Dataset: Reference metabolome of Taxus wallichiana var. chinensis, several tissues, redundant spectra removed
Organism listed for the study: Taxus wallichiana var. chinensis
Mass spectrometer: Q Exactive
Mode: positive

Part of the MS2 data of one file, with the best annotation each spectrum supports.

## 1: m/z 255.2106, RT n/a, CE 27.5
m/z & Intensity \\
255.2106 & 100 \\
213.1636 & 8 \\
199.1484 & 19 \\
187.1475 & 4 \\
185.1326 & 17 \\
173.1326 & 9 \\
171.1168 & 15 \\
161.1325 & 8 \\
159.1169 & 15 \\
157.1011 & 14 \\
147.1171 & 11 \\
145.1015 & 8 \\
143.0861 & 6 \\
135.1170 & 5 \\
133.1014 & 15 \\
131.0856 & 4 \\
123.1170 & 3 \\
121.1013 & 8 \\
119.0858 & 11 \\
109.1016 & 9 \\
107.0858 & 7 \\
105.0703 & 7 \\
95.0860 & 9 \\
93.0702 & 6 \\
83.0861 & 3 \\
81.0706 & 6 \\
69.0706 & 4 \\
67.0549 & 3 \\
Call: Composition C19H27+; not identified further. Confidence 0.99.
Fragment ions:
255.2106: C19H27+ precursor
213.1636: C16H21+
199.1484: C15H19+
187.1475: C14H19+
185.1326: C14H17+
173.1326: C13H17+
171.1168: C13H15+
161.1325: C12H17+
159.1169: C12H15+
157.1011: C12H13+
147.1171: C11H15+
145.1015: C11H13+
143.0861: C11H11+
135.1170: C10H15+
133.1014: C10H13+
131.0856: C10H11+
123.1170: C9H15+
121.1013: C9H13+
119.0858: C9H11+
109.1016: C8H13+
107.0858: C8H11+
105.0703: C8H9+
95.0860: C7H11+
93.0702: C7H9+
83.0861: C6H11+
81.0706: C6H9+
69.0706: C5H9+
67.0549: C5H7+

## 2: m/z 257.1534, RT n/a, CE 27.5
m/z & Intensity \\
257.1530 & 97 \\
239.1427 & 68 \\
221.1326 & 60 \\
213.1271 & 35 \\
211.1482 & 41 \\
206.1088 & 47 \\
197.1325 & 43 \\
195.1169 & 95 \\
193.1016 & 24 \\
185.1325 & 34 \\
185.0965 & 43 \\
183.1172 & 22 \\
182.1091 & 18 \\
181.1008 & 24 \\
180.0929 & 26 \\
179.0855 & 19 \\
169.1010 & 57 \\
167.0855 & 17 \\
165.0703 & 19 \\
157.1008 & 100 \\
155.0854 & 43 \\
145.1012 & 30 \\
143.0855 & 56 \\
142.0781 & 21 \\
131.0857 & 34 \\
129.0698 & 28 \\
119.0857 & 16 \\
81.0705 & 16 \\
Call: Composition C17H21O2+; not identified further. Confidence 1.00.
Fragment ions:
257.1530: C17H21O2+ precursor
239.1427: C17H19O+
221.1326: C17H17+
213.1271: C15H17O+
211.1482: C16H19+
206.1088: C16H14+•
197.1325: C15H17+
195.1169: C15H15+
193.1016: C15H13+
185.1325: C14H17+
185.0965: C13H13O+
183.1172: C14H15+
182.1091: C14H14+•
181.1008: C14H13+
180.0929: C14H12+•
179.0855: C14H11+
169.1010: C13H13+
167.0855: C13H11+
157.1008: C12H13+
155.0854: C12H11+
145.1012: C11H13+
143.0855: C11H11+
142.0781: C11H10+•
131.0857: C10H11+
129.0698: C10H9+
119.0857: C9H11+
81.0705: C6H9+

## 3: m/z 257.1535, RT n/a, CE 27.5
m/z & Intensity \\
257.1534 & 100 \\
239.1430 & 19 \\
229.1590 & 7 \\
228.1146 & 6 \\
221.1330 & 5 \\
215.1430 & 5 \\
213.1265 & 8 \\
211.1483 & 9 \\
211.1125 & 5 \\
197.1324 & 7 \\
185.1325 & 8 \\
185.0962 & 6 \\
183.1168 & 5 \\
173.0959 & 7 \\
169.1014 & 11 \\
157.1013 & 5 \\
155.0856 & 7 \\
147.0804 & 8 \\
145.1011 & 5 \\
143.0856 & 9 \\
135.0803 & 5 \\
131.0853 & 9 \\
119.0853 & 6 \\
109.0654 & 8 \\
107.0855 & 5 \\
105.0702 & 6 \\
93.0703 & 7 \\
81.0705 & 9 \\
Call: Composition C17H21O2+; not identified further. Confidence 1.00.
Fragment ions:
257.1534: C17H21O2+ precursor
239.1430: C17H19O+
229.1590: C16H21O+
228.1146: C15H16O2+•
221.1330: C17H17+
215.1430: C15H19O+
211.1483: C16H19+
211.1125: C15H15O+
197.1324: C15H17+
185.1325: C14H17+
185.0962: C13H13O+
183.1168: C14H15+
173.0959: C12H13O+
169.1014: C13H13+
157.1013: C12H13+
155.0856: C12H11+
147.0804: C10H11O+
145.1011: C11H13+
143.0856: C11H11+
135.0803: C9H11O+
131.0853: C10H11+
119.0853: C9H11+
109.0654: C7H9O+
107.0855: C8H11+
105.0702: C8H9+
93.0703: C7H9+
81.0705: C6H9+

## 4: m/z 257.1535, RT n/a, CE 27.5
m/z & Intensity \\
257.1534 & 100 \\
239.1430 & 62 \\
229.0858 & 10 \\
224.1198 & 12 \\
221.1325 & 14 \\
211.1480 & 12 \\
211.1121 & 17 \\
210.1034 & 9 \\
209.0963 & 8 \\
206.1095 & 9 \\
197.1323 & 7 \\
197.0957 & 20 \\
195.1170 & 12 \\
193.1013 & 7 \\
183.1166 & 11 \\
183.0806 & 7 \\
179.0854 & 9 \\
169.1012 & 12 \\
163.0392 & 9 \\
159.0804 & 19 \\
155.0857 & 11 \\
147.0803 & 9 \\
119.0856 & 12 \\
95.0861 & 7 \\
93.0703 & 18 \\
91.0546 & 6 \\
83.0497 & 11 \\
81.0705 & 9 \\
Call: Composition C17H21O2+; not identified further. Confidence 0.99.
Fragment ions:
257.1534: C17H21O2+ precursor
239.1430: C17H19O+
224.1198: C16H16O+•
221.1325: C17H17+
211.1480: C16H19+
211.1121: C15H15O+
210.1034: C15H14O+•
209.0963: C15H13O+
206.1095: C16H14+•
197.1323: C15H17+
197.0957: C14H13O+
195.1170: C15H15+
193.1013: C15H13+
183.1166: C14H15+
183.0806: C13H11O+
179.0854: C14H11+
169.1012: C13H13+
159.0804: C11H11O+
155.0857: C12H11+
147.0803: C10H11O+
119.0856: C9H11+
95.0861: C7H11+
93.0703: C7H9+
91.0546: C7H7+
83.0497: C5H7O+
81.0705: C6H9+

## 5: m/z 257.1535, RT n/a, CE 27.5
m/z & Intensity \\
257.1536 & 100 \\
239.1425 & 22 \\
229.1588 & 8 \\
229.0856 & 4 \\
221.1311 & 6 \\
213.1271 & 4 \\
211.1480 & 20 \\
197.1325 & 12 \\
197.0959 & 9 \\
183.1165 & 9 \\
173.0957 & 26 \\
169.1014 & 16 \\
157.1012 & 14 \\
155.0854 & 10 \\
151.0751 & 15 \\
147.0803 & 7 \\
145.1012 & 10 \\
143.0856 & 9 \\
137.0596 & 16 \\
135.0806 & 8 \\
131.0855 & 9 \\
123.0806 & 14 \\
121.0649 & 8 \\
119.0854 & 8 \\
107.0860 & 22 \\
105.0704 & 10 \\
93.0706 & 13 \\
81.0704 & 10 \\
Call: Composition C17H21O2+; not identified further. Confidence 1.00.
Fragment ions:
257.1536: C17H21O2+ precursor
239.1425: C17H19O+
229.1588: C16H21O+
213.1271: C15H17O+
211.1480: C16H19+
197.1325: C15H17+
197.0959: C14H13O+
183.1165: C14H15+
173.0957: C12H13O+
169.1014: C13H13+
157.1012: C12H13+
155.0854: C12H11+
151.0751: C9H11O2+
147.0803: C10H11O+
145.1012: C11H13+
143.0856: C11H11+
137.0596: C8H9O2+
135.0806: C9H11O+
131.0855: C10H11+
123.0806: C8H11O+
121.0649: C8H9O+
119.0854: C9H11+
107.0860: C8H11+
105.0704: C8H9+
93.0706: C7H9+
81.0704: C6H9+

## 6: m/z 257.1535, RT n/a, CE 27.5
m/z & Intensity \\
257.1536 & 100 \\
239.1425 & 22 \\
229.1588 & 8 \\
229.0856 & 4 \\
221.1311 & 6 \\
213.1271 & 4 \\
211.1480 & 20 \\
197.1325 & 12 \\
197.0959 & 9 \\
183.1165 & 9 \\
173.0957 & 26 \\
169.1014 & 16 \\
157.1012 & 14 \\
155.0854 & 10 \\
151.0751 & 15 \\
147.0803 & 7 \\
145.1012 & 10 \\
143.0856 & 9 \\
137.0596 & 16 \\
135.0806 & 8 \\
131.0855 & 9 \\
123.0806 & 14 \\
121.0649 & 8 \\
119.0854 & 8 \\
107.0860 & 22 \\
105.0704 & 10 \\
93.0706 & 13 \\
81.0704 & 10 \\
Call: Composition C17H21O2+; not identified further. Confidence 1.00.
Fragment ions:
257.1536: C17H21O2+ precursor
239.1425: C17H19O+
229.1588: C16H21O+
213.1271: C15H17O+
211.1480: C16H19+
197.1325: C15H17+
197.0959: C14H13O+
183.1165: C14H15+
173.0957: C12H13O+
169.1014: C13H13+
157.1012: C12H13+
155.0854: C12H11+
151.0751: C9H11O2+
147.0803: C10H11O+
145.1012: C11H13+
143.0856: C11H11+
137.0596: C8H9O2+
135.0806: C9H11O+
131.0855: C10H11+
123.0806: C8H11O+
121.0649: C8H9O+
119.0854: C9H11+
107.0860: C8H11+
105.0704: C8H9+
93.0706: C7H9+
81.0704: C6H9+

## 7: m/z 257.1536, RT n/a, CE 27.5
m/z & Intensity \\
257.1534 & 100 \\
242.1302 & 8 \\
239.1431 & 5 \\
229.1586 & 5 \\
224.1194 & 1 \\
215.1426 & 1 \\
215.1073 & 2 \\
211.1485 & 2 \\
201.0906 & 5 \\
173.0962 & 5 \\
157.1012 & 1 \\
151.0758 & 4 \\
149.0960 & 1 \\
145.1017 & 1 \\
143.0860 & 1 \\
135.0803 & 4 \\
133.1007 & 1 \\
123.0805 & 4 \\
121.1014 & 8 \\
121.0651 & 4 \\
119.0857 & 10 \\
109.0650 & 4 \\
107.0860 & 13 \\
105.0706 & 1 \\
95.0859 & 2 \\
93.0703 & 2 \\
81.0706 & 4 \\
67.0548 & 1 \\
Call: Composition C17H21O2+; not identified further. Confidence 0.99.
Fragment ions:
257.1534: C17H21O2+ precursor
242.1302: C16H18O2+•
239.1431: C17H19O+
229.1586: C16H21O+
224.1194: C16H16O+•
215.1426: C15H19O+
215.1073: C14H15O2+
211.1485: C16H19+
201.0906: C13H13O2+
173.0962: C12H13O+
157.1012: C12H13+
151.0758: C9H11O2+
149.0960: C10H13O+
145.1017: C11H13+
143.0860: C11H11+
135.0803: C9H11O+
133.1007: C10H13+
123.0805: C8H11O+
121.1014: C9H13+
121.0651: C8H9O+
119.0857: C9H11+
109.0650: C7H9O+
107.0860: C8H11+
105.0706: C8H9+
95.0859: C7H11+
93.0703: C7H9+
81.0706: C6H9+
67.0548: C5H7+

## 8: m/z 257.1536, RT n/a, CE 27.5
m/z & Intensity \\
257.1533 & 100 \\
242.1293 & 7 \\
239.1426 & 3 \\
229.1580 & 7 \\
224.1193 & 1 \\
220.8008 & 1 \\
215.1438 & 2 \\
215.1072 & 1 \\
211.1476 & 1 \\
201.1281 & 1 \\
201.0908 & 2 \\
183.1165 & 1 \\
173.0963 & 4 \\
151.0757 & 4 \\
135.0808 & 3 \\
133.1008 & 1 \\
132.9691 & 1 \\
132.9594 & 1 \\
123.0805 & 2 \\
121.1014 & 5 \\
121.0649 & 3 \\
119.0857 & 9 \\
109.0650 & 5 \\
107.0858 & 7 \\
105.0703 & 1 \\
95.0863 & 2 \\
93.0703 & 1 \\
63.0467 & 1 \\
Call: Composition C17H21O2+; not identified further. Confidence 0.99.
Fragment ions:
257.1533: C17H21O2+ precursor
239.1426: C17H19O+
229.1580: C16H21O+
224.1193: C16H16O+•
215.1438: C15H19O+
215.1072: C14H15O2+
211.1476: C16H19+
201.1281: C14H17O+
201.0908: C13H13O2+
183.1165: C14H15+
173.0963: C12H13O+
151.0757: C9H11O2+
135.0808: C9H11O+
133.1008: C10H13+
123.0805: C8H11O+
121.1014: C9H13+
121.0649: C8H9O+
119.0857: C9H11+
109.0650: C7H9O+
107.0858: C8H11+
105.0703: C8H9+
95.0863: C7H11+
93.0703: C7H9+

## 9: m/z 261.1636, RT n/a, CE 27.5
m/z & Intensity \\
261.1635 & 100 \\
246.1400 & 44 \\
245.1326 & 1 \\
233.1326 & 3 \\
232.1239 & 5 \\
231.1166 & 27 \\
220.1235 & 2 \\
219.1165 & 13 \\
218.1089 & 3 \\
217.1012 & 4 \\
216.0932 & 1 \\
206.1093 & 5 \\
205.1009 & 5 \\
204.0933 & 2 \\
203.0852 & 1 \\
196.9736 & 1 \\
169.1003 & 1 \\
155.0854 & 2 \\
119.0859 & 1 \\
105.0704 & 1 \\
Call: Composition C20H21+; not identified further. Confidence 0.97.
Fragment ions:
261.1635: C20H21+ precursor
246.1400: C19H18+•
233.1326: C18H17+
232.1239: C18H16+•
231.1166: C18H15+
219.1165: C17H15+
217.1012: C17H13+
206.1093: C16H14+•
205.1009: C16H13+
155.0854: C12H11+

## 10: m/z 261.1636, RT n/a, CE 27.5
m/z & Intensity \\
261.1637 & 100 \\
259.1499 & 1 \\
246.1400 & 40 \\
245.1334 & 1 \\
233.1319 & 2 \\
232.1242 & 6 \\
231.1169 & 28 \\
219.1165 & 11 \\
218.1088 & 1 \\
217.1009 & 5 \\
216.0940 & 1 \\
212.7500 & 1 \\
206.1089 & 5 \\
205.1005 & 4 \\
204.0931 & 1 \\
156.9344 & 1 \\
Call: Composition C20H21+; not identified further. Confidence 0.97.
Fragment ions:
261.1637: C20H21+ precursor
246.1400: C19H18+•
233.1319: C18H17+
232.1242: C18H16+•
231.1169: C18H15+
219.1165: C17H15+
217.1009: C17H13+
206.1089: C16H14+•
205.1005: C16H13+

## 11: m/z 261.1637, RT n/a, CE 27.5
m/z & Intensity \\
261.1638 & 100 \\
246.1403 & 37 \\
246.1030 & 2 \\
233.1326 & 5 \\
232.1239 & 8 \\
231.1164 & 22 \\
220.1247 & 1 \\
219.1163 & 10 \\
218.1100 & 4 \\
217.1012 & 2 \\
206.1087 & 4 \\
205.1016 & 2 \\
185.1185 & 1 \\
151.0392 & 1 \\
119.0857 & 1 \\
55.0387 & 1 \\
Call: Composition C20H21+; not identified further. Confidence 0.97.
Fragment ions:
261.1638: C20H21+ precursor
246.1403: C19H18+•
233.1326: C18H17+
232.1239: C18H16+•
231.1164: C18H15+
219.1163: C17H15+
217.1012: C17H13+
206.1087: C16H14+•
205.1016: C16H13+

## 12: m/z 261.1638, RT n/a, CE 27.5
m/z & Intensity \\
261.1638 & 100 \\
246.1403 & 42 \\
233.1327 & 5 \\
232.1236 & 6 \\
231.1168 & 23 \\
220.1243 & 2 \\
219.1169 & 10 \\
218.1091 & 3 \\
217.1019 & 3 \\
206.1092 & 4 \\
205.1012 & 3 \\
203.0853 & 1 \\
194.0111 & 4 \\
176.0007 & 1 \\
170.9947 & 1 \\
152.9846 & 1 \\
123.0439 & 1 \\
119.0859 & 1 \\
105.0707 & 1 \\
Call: Composition C20H21+; not identified further. Confidence 0.97.
Fragment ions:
261.1638: C20H21+ precursor
246.1403: C19H18+•
233.1327: C18H17+
231.1168: C18H15+
219.1169: C17H15+
217.1019: C17H13+
205.1012: C16H13+

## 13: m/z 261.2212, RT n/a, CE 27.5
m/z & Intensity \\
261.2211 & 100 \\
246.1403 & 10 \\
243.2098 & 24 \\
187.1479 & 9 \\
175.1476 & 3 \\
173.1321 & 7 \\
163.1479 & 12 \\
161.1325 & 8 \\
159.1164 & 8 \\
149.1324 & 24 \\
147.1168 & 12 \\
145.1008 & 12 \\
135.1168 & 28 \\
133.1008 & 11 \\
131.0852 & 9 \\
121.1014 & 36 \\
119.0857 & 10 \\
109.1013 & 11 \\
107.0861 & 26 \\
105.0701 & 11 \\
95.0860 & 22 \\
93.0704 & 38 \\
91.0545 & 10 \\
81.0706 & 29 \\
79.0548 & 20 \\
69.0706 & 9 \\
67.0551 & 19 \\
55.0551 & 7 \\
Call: Composition C18H29O+; not identified further. Confidence 1.00.
Fragment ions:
261.2211: C18H29O+ precursor
187.1479: C14H19+
175.1476: C13H19+
173.1321: C13H17+
163.1479: C12H19+
161.1325: C12H17+
159.1164: C12H15+
149.1324: C11H17+
147.1168: C11H15+
145.1008: C11H13+
135.1168: C10H15+
133.1008: C10H13+
131.0852: C10H11+
121.1014: C9H13+
119.0857: C9H11+
109.1013: C8H13+
107.0861: C8H11+
105.0701: C8H9+
95.0860: C7H11+
93.0704: C7H9+
91.0545: C7H7+
81.0706: C6H9+
79.0548: C6H7+
69.0706: C5H9+
67.0551: C5H7+
55.0551: C4H7+

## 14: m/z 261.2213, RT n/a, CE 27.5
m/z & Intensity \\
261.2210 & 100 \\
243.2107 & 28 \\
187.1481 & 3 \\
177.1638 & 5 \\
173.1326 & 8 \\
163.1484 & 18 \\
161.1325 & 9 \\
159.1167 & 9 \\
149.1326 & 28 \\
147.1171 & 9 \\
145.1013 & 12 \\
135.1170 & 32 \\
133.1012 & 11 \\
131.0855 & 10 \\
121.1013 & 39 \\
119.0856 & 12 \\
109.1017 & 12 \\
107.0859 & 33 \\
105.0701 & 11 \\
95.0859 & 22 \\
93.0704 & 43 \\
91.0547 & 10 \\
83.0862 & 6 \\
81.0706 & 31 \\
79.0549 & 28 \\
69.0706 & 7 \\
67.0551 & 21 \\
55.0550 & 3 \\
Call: Composition C18H29O+; not identified further. Confidence 1.00.
Fragment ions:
261.2210: C18H29O+ precursor
243.2107: C18H27+
187.1481: C14H19+
177.1638: C13H21+
173.1326: C13H17+
163.1484: C12H19+
161.1325: C12H17+
159.1167: C12H15+
149.1326: C11H17+
147.1171: C11H15+
145.1013: C11H13+
135.1170: C10H15+
133.1012: C10H13+
131.0855: C10H11+
121.1013: C9H13+
119.0856: C9H11+
109.1017: C8H13+
107.0859: C8H11+
105.0701: C8H9+
95.0859: C7H11+
93.0704: C7H9+
91.0547: C7H7+
83.0862: C6H11+
81.0706: C6H9+
79.0549: C6H7+
69.0706: C5H9+
67.0551: C5H7+
55.0550: C4H7+

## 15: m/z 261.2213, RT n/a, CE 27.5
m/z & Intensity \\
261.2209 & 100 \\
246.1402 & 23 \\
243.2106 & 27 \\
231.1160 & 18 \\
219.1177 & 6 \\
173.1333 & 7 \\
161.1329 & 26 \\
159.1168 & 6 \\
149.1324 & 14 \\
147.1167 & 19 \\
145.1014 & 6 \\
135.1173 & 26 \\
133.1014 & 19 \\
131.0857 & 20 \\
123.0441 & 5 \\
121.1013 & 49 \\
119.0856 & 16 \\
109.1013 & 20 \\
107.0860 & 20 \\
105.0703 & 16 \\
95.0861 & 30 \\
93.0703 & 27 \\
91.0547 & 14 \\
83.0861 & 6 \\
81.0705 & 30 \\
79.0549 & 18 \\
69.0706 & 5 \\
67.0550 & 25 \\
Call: Composition C18H29O+; not identified further. Confidence 1.00.
Fragment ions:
261.2209: C18H29O+ precursor
243.2106: C18H27+
173.1333: C13H17+
161.1329: C12H17+
159.1168: C12H15+
149.1324: C11H17+
147.1167: C11H15+
145.1014: C11H13+
135.1173: C10H15+
133.1014: C10H13+
131.0857: C10H11+
121.1013: C9H13+
119.0856: C9H11+
109.1013: C8H13+
107.0860: C8H11+
105.0703: C8H9+
95.0861: C7H11+
93.0703: C7H9+
91.0547: C7H7+
83.0861: C6H11+
81.0705: C6H9+
79.0549: C6H7+
69.0706: C5H9+
67.0550: C5H7+

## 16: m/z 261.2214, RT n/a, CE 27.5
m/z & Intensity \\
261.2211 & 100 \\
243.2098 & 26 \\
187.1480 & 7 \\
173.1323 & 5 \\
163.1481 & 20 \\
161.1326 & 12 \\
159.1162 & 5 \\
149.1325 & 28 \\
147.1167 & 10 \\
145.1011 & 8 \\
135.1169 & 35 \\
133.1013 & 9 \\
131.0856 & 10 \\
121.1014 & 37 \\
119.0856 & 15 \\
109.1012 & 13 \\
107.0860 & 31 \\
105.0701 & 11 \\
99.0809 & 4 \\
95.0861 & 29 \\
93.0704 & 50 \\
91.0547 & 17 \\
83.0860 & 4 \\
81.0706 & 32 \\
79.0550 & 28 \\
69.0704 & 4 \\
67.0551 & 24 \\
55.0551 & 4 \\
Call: Composition C18H29O+; not identified further. Confidence 1.00.
Fragment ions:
261.2211: C18H29O+ precursor
187.1480: C14H19+
173.1323: C13H17+
163.1481: C12H19+
161.1326: C12H17+
159.1162: C12H15+
149.1325: C11H17+
147.1167: C11H15+
145.1011: C11H13+
135.1169: C10H15+
133.1013: C10H13+
131.0856: C10H11+
121.1014: C9H13+
119.0856: C9H11+
109.1012: C8H13+
107.0860: C8H11+
105.0701: C8H9+
99.0809: C6H11O+
95.0861: C7H11+
93.0704: C7H9+
91.0547: C7H7+
83.0860: C6H11+
81.0706: C6H9+
79.0550: C6H7+
69.0704: C5H9+
67.0551: C5H7+
55.0551: C4H7+

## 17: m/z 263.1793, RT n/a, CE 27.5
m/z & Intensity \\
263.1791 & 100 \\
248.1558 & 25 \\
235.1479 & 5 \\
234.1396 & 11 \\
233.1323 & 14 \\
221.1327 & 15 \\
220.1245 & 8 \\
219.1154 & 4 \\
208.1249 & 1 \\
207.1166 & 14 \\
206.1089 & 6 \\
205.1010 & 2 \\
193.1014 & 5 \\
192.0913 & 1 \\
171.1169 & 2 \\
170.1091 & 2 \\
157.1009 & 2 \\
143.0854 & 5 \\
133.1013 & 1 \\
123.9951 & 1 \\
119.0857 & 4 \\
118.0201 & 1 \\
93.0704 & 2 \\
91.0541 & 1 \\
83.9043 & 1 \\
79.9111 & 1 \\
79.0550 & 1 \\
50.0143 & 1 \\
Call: Composition C20H23+; not identified further. Confidence 1.00.
Fragment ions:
263.1791: C20H23+ precursor
248.1558: C19H20+•
235.1479: C18H19+
234.1396: C18H18+•
233.1323: C18H17+
221.1327: C17H17+
220.1245: C17H16+•
207.1166: C16H15+
206.1089: C16H14+•
205.1010: C16H13+
193.1014: C15H13+
171.1169: C13H15+
157.1009: C12H13+
143.0854: C11H11+
133.1013: C10H13+
119.0857: C9H11+
93.0704: C7H9+
91.0541: C7H7+
79.0550: C6H7+

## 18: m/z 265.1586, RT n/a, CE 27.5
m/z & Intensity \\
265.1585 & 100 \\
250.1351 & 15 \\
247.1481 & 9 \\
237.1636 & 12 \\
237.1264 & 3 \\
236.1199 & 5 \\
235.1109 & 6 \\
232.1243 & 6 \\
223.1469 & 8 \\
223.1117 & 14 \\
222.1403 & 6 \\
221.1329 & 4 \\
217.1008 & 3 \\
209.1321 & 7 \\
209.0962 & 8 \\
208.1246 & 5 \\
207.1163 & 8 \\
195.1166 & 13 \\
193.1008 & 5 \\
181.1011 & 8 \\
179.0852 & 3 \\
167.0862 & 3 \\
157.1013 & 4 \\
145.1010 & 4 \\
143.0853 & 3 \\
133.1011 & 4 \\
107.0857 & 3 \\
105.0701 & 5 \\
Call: Composition C19H21O+; not identified further. Confidence 1.00.
Fragment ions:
265.1585: C19H21O+ precursor
250.1351: C18H18O+•
247.1481: C19H19+
237.1636: C18H21+
236.1199: C17H16O+•
232.1243: C18H16+•
223.1117: C16H15O+
222.1403: C17H18+•
221.1329: C17H17+
217.1008: C17H13+
209.1321: C16H17+
209.0962: C15H13O+
208.1246: C16H16+•
207.1163: C16H15+
195.1166: C15H15+
193.1008: C15H13+
181.1011: C14H13+
179.0852: C14H11+
167.0862: C13H11+
157.1013: C12H13+
145.1010: C11H13+
143.0853: C11H11+
133.1011: C10H13+
107.0857: C8H11+
105.0701: C8H9+

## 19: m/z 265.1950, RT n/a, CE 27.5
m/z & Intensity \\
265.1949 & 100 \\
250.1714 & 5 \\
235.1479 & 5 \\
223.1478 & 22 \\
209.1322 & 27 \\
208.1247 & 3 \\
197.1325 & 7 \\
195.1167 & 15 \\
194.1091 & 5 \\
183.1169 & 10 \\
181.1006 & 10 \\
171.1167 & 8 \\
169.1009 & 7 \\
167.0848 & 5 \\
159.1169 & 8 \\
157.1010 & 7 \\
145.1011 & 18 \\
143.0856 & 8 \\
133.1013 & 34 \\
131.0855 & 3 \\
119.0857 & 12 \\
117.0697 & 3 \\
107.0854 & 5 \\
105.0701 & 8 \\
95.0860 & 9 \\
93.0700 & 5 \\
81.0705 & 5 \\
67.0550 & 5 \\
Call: Composition C20H25+; not identified further. Confidence 1.00.
Fragment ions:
265.1949: C20H25+ precursor
250.1714: C19H22+•
235.1479: C18H19+
223.1478: C17H19+
209.1322: C16H17+
197.1325: C15H17+
195.1167: C15H15+
194.1091: C15H14+•
183.1169: C14H15+
181.1006: C14H13+
171.1167: C13H15+
169.1009: C13H13+
167.0848: C13H11+
159.1169: C12H15+
157.1010: C12H13+
145.1011: C11H13+
143.0856: C11H11+
133.1013: C10H13+
131.0855: C10H11+
119.0857: C9H11+
117.0697: C9H9+
107.0854: C8H11+
105.0701: C8H9+
95.0860: C7H11+
93.0700: C7H9+
81.0705: C6H9+
67.0550: C5H7+

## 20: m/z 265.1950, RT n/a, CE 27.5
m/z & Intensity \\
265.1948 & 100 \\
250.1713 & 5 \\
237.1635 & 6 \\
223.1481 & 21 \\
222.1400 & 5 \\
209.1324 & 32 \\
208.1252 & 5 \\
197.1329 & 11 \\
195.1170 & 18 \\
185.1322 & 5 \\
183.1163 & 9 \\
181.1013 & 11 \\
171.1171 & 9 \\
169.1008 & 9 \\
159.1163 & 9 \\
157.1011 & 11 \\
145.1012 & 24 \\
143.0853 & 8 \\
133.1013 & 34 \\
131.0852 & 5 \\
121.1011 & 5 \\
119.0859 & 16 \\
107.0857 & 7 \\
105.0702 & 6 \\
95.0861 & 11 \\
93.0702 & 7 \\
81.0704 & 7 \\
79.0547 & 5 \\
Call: Composition C20H25+; not identified further. Confidence 1.00.
Fragment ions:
265.1948: C20H25+ precursor
250.1713: C19H22+•
237.1635: C18H21+
223.1481: C17H19+
222.1400: C17H18+•
209.1324: C16H17+
208.1252: C16H16+•
197.1329: C15H17+
195.1170: C15H15+
185.1322: C14H17+
183.1163: C14H15+
181.1013: C14H13+
171.1171: C13H15+
169.1008: C13H13+
159.1163: C12H15+
157.1011: C12H13+
145.1012: C11H13+
143.0853: C11H11+
133.1013: C10H13+
131.0852: C10H11+
121.1011: C9H13+
119.0859: C9H11+
107.0857: C8H11+
105.0702: C8H9+
95.0861: C7H11+
93.0702: C7H9+
81.0704: C6H9+
79.0547: C6H7+

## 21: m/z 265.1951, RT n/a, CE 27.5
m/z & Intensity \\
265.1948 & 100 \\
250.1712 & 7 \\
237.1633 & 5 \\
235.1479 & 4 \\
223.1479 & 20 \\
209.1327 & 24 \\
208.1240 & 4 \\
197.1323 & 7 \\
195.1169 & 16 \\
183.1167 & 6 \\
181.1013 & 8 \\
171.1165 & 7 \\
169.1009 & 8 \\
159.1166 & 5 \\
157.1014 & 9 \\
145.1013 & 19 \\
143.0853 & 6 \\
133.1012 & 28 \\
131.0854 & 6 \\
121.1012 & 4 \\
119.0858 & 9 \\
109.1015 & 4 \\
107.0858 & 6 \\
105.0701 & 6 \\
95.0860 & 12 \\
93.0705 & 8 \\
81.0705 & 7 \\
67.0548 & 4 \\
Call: Composition C20H25+; not identified further. Confidence 0.99.
Fragment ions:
265.1948: C20H25+ precursor
250.1712: C19H22+•
237.1633: C18H21+
235.1479: C18H19+
223.1479: C17H19+
209.1327: C16H17+
208.1240: C16H16+•
197.1323: C15H17+
195.1169: C15H15+
183.1167: C14H15+
181.1013: C14H13+
171.1165: C13H15+
169.1009: C13H13+
159.1166: C12H15+
157.1014: C12H13+
145.1013: C11H13+
143.0853: C11H11+
133.1012: C10H13+
131.0854: C10H11+
121.1012: C9H13+
119.0858: C9H11+
109.1015: C8H13+
107.0858: C8H11+
105.0701: C8H9+
95.0860: C7H11+
93.0705: C7H9+
81.0705: C6H9+
67.0548: C5H7+

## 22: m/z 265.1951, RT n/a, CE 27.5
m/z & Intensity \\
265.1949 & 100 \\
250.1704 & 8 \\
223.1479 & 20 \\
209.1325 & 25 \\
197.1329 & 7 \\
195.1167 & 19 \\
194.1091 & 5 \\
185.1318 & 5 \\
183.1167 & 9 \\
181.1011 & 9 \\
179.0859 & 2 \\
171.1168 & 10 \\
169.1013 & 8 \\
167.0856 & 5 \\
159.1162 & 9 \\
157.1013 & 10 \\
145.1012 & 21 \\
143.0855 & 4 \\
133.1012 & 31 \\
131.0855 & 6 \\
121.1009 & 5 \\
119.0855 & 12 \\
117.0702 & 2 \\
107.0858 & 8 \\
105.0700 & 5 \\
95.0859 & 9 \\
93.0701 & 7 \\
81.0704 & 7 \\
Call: Composition C20H25+; not identified further. Confidence 0.99.
Fragment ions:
265.1949: C20H25+ precursor
223.1479: C17H19+
209.1325: C16H17+
197.1329: C15H17+
195.1167: C15H15+
194.1091: C15H14+•
185.1318: C14H17+
183.1167: C14H15+
181.1011: C14H13+
179.0859: C14H11+
171.1168: C13H15+
169.1013: C13H13+
167.0856: C13H11+
159.1162: C12H15+
157.1013: C12H13+
145.1012: C11H13+
143.0855: C11H11+
133.1012: C10H13+
131.0855: C10H11+
121.1009: C9H13+
119.0855: C9H11+
117.0702: C9H9+
107.0858: C8H11+
105.0700: C8H9+
95.0859: C7H11+
93.0701: C7H9+
81.0704: C6H9+
